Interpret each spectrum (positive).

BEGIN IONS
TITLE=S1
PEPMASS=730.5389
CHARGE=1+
79.0546 89 C6H7+
81.0701 436 C6H9+
83.0857 163 C6H11+
93.0698 128 C7H9+
95.0856 433 C7H11+
97.1012 108 C7H13+
107.0867 87
109.1013 156 C8H13+
121.1012 135 C9H13+
123.1169 85 C9H15+
135.1170 115 C10H15+
169.0260 139 C4H10O5P+
184.0733 418 C5H15NO4P+
575.5032 86 C37H67O4+
600.5076 149
601.5191 999 C39H69O4+
602.5220 489
603.5325 269 C39H71O4+
END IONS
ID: Composition C40H77NO8P+; not identified further. Likely class: Glycerophospholipids. Observed at 5.2 min.

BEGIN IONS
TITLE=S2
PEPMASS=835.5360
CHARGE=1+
79.0551 63 C6H7+
81.0701 411 C6H9+
83.0857 151 C6H11+
85.1013 134 C6H13+
93.0699 88 C7H9+
95.0856 470 C7H11+
97.1012 115 C7H13+
107.0856 70 C8H11+
109.1012 249 C8H13+
121.1014 85 C9H13+
123.1167 94 C9H15+
184.0737 115 C9H12O4+•
239.2369 64 C16H31O+
447.3455 70 C28H47O4+
575.5035 999 C37H67O4+
576.5075 521
577.5176 285 C37H69O4+
653.4713 62 C41H66O4P+
END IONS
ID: C43H80O13P+; most likely C43H79O13P as [M+H]+. No structure assigned. Observed at 5.2 min.

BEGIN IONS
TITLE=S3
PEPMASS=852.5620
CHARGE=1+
79.0544 49 C6H7+
81.0700 296 C6H9+
83.0857 93 C6H11+
85.1021 98 C6H13+
93.0698 73 C7H9+
95.0856 321 C7H11+
97.1012 74 C7H13+
107.0857 47 C8H11+
109.1012 165 C8H13+
121.1024 39
123.1168 103 C9H15+
137.1341 39
184.0734 139
447.3446 45
575.4205 38
575.5037 999 C37H67O4+
576.5070 479
577.5172 292 C37H69O4+
END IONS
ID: Fragments are those of a phosphatidylinositol. Mass fits PI 34:2, C43H79O13P, as [M+NH4]+. Observed at 5.2 min.

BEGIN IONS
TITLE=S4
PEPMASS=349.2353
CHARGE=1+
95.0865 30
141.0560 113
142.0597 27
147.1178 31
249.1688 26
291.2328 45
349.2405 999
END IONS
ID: No confident match or formula. Observed at 5.2 min.

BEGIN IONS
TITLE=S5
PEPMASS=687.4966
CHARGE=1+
79.0546 79 C6H7+
81.0700 430 C6H9+
83.0857 138 C6H11+
85.1013 142 C6H13+
93.0699 91 C7H9+
95.0855 488 C7H11+
97.1012 99 C7H13+
107.0855 68 C8H11+
109.1012 238 C8H13+
112.9999 72 CH6O4P+
121.1026 89
123.1167 106 C9H15+
169.0262 154 C4H10O5P+
263.2372 71 C18H31O+
313.2736 79 C19H37O3+
575.5034 999 C37H67O4+
576.5068 525
577.5144 117
END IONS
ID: C38H72O8P+; most likely C38H71O8P as [M+H]+. No structure assigned. Observed at 5.2 min.
Ranked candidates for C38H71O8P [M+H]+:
- CCCCCC=CCC=CCCCCCCCC(=O)OC(COC(=O)CCCCCCCCCCCCCCC)COP(=O)(O)OC: 30%
- CCCCCC=CCC=CCCCCCCCC(=O)OCC(COP(=O)(O)OC)OC(=O)CCCCCCCCCCCCCCC (in silico): 5%
- none of these: 65%

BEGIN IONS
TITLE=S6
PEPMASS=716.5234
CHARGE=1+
79.0544 56 C6H7+
81.0701 330 C6H9+
83.0857 132 C6H11+
85.1013 97 C6H13+
93.0699 78 C7H9+
95.0856 356 C7H11+
97.1012 72 C7H13+
107.0856 52 C8H11+
109.1012 189 C8H13+
121.1012 52 C9H13+
123.1168 106 C9H15+
133.1012 40 C10H13+
137.1325 45 C10H17+
239.2370 51 C16H31O+
306.2786 52 C20H36NO+
575.5035 999 C37H67O4+
576.5070 489
577.5143 132
END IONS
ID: [M+H]+ of PE 34:2, C39H74NO8P (rule-based lipid annotation). Observed at 5.3 min.

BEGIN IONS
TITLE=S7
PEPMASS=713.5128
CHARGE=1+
79.0544 195 C6H7+
81.0701 890 C6H9+
83.0856 286 C6H11+
93.0700 272 C7H9+
95.0856 831 C7H11+
97.1012 194 C7H13+
107.0856 204 C8H11+
109.1012 443 C8H13+
121.1012 283 C9H13+
123.1168 226 C9H15+
135.1169 191 C10H15+
169.0261 175 C4H10O5P+
573.4885 338 C37H65O4+
599.5044 741 C39H67O4+
600.5067 441
601.5188 999 C39H69O4+
602.5229 492
603.5324 255 C39H71O4+
END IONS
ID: Composition C40H74O8P+; not identified further. This ion alone may not settle the call. Observed at 5.3 min.

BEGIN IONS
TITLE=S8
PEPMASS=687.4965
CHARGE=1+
81.0701 362 C6H9+
83.0857 131 C6H11+
85.1013 128 C6H13+
93.0700 95 C7H9+
95.0856 440 C7H11+
97.1012 91 C7H13+
107.0855 69 C8H11+
109.1013 242 C8H13+
121.1012 65 C9H13+
123.1168 128 C9H15+
169.0261 138 C4H10O5P+
184.0736 75
239.2366 64 C16H31O+
263.2368 65 C18H31O+
313.2734 88 C19H37O3+
575.5037 999 C37H67O4+
576.5073 498
577.5124 110
END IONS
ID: C38H72O8P+; most likely C38H71O8P as [M+H]+. No structure assigned. Likely class: Glycerophospholipids. Observed at 5.4 min.
Ranked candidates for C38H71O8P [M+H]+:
- CCCCCC=CCC=CCCCCCCCC(=O)OC(COC(=O)CCCCCCCCCCCCCCC)COP(=O)(O)OC: 30%
- CCCCCC=CCC=CCCCCCCCC(=O)OCC(COP(=O)(O)OC)OC(=O)CCCCCCCCCCCCCCC (in silico): 5%
- none of these: 65%

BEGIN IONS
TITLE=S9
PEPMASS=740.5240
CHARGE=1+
79.0544 121 C6H7+
81.0701 572 C6H9+
83.0857 123 C6H11+
91.0543 77 C7H7+
93.0700 179 C7H9+
95.0856 502 C7H11+
107.0856 124 C8H11+
109.1013 237 C8H13+
121.1012 135 C9H13+
123.1168 140 C9H15+
133.1012 94 C10H13+
135.1168 89 C10H15+
263.2367 93 C18H31O+
306.2786 211 C20H36NO+
337.2734 109 C21H37O3+
599.5036 999 C39H67O4+
600.5070 559
601.5172 328 C39H69O4+
END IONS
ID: Composition C41H75NO8P+; not identified further. Observed at 5.4 min.

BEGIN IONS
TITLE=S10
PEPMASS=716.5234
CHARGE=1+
79.0544 51 C6H7+
81.0701 344 C6H9+
83.0857 127 C6H11+
85.1013 105 C6H13+
93.0699 72 C7H9+
95.0856 358 C7H11+
97.1012 83 C7H13+
107.0855 52 C8H11+
109.1012 188 C8H13+
121.1012 53 C9H13+
123.1168 100 C9H15+
133.1012 41 C10H13+
184.0734 54 C5H15NO4P+
239.2370 53 C16H31O+
306.2785 53 C20H36NO+
575.5035 999 C37H67O4+
576.5071 518
577.5137 138
END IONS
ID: Composition C39H75NO8P+; not identified further. Likely class: Glycerophospholipids. Observed at 5.4 min.

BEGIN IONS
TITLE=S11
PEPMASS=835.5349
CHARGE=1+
79.0545 62 C6H7+
81.0700 369 C6H9+
83.0857 165 C6H11+
85.1013 117 C6H13+
86.0965 66
93.0699 93 C7H9+
95.0856 421 C7H11+
97.1013 86 C7H13+
107.0856 60 C8H11+
109.1012 226 C8H13+
121.1013 72 C9H13+
123.1168 115 C9H15+
146.9819 74
184.0735 100 C9H12O4+•
239.2371 58 C16H31O+
575.5034 999 C37H67O4+
576.5071 449
577.5175 300 C37H69O4+
END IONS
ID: C43H80O13P+; most likely C43H79O13P as [M+H]+. No structure assigned. Observed at 5.4 min.

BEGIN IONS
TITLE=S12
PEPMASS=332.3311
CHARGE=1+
91.0543 467 C7H7+
92.0576 35
240.2687 253 C16H34N+
241.2719 51
332.3311 999 precursor
END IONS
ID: Benzyl-dimethyl-tetradecylammonium, CCCCCCCCCCCCCC[N+](C)(C)Cc1ccccc1 or a close isomer (C23H42N, [M]+). Observed at 5.4 min.
Ranked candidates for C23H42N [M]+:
- Benzyl-dimethyl-tetradecylammonium, CCCCCCCCCCCCCC[N+](C)(C)Cc1ccccc1: 96%
- none of these: 4%

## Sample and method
Source: Zea mays
Acquired on: Q-Exactive
Preparation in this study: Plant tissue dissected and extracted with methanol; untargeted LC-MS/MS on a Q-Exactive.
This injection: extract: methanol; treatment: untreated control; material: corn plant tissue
Project: Corn-Bacillus Interaction V
Tags: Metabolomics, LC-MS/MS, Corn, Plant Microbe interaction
